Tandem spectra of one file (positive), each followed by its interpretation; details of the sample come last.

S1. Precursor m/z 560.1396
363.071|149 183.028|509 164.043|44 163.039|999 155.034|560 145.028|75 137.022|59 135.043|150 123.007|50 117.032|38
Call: C26H26NO13+; most likely C26H22O13 as [M+NH4]+. No structure assigned. Elutes at 152 s.
Peaks: 135.043: C8H7O2+ | 137.022: C7H5O3+ | 145.028: C9H5O2+ | 155.034: C7H7O4+ | 163.039: C9H7O3+ | 183.028: C8H7O5+ | 363.071: C17H15O9+

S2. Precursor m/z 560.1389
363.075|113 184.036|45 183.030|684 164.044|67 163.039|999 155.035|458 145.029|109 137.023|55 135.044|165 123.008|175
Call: C26H26NO13+; most likely C26H22O13 as [M+NH4]+. No structure assigned. Elutes at 154 s.
Peaks: 135.044: C8H7O2+ | 137.023: C7H5O3+ | 145.029: C9H5O2+ | 155.035: C7H7O4+ | 163.039: C9H7O3+ | 183.030: C8H7O5+

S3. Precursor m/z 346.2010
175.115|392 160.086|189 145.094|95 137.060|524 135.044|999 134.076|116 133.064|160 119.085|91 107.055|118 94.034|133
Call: The ion is C20H28NO4+. Elutes at 241 s.
Peaks: 119.085: C9H11+ | 133.064: C9H9O+ | 135.044: C8H7O2+ | 137.060: C8H9O2+

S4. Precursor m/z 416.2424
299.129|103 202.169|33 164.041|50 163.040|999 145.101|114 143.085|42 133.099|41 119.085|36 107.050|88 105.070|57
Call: C24H34NO5+; most likely C24H30O5 as [M+NH4]+. No structure assigned. Elutes at 200 s.
Peaks: 105.070: C8H9+ | 107.050: C7H7O+ | 143.085: C11H11+ | 145.101: C11H13+ | 163.040: C9H7O3+ | 299.129: C18H19O4+
Ranked candidates for C24H30O5 [M+NH4]+: CC(C)=CC(O)CC(C)=CCC(O)C(C)=CCOc1ccc2ccc(=O)oc2c1, p=6% | CC(=CCCC(C)(O)C=CCC(C)=CCOc1ccc2ccc(=O)oc2c1)CO, p=4% | other, p=90%

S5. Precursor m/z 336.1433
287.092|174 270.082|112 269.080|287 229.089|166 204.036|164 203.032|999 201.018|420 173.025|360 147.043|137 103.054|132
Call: C17H22NO6+; most likely C17H18O6 as [M+NH4]+. No structure assigned. Class: Coumarins and derivatives. Elutes at 174 s.
Peaks: 103.054: C8H7+ | 147.043: C9H7O2+ | 203.032: C11H7O4+ | 269.080: C16H13O4+ (CH9NO2 lost) | 287.092: C16H15O5+ (CH7NO lost)
Ranked candidates for C17H18O6 [M+NH4]+: COC(C)(C)C(O)COc1c2occc2cc2ccc(=O)oc12, p=49% | other, p=51%

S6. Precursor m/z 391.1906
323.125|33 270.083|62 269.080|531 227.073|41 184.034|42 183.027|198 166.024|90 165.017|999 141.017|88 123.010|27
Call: The ion is C25H27O4+. Class: Flavonoids. Elutes at 225 s.
Peaks: 141.017: C6H5O4+ | 165.017: C8H5O4+ | 227.073: C14H11O3+ | 269.080: C16H13O4+

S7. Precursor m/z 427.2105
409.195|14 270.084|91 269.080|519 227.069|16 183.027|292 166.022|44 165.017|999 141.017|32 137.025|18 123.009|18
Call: C25H31O6+; most likely C25H30O6 as [M+H]+. No structure assigned. Class: Flavonoids. Elutes at 206 s.
Peaks: 165.017: C8H5O4+ | 183.027: C8H7O5+ | 269.080: C16H13O4+

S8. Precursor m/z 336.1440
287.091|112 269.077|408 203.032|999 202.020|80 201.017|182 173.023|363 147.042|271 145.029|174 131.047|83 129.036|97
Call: C17H22NO6+; most likely C17H18O6 as [M+NH4]+. No structure assigned. Class: Coumarins and derivatives. Elutes at 172 s.
Peaks: 145.029: C9H5O2+ | 147.042: C9H7O2+ | 203.032: C11H7O4+ | 287.091: C16H15O5+ (CH7NO lost)
Ranked candidates for C17H18O6 [M+NH4]+: COC(C)(C)C(O)COc1c2occc2cc2ccc(=O)oc12, p=49% | other, p=51%

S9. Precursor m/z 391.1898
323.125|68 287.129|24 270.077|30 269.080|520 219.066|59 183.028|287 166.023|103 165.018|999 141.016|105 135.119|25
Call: The ion is C25H27O4+. Class: Flavonoids. Elutes at 229 s.
Peaks: 165.018: C8H5O4+ | 219.066: C12H11O4+ | 269.080: C16H13O4+ | 323.125: C20H19O4+ (C5H8 lost)

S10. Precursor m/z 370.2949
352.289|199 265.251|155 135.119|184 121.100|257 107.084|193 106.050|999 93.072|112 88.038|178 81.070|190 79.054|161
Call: The ion is C21H40NO4+. Class: Carboxylic acids and derivatives. Elutes at 254 s.
Peaks: 79.054: C6H7+ | 81.070: C6H9+ | 88.038: C3H6NO2+ | 106.050: C3H8NO3+ | 107.084: C8H11+ | 121.100: C9H13+ | 135.119: C10H15+ | 265.251: C18H33O+

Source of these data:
Mass spectrometer: Maxis II HD Bruker q-TOF
Sample: run type: standard
Study: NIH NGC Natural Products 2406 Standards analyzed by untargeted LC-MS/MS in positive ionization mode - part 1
Tags: Natural Products, NIH, Standards, Spectral libraries, Pure compounds
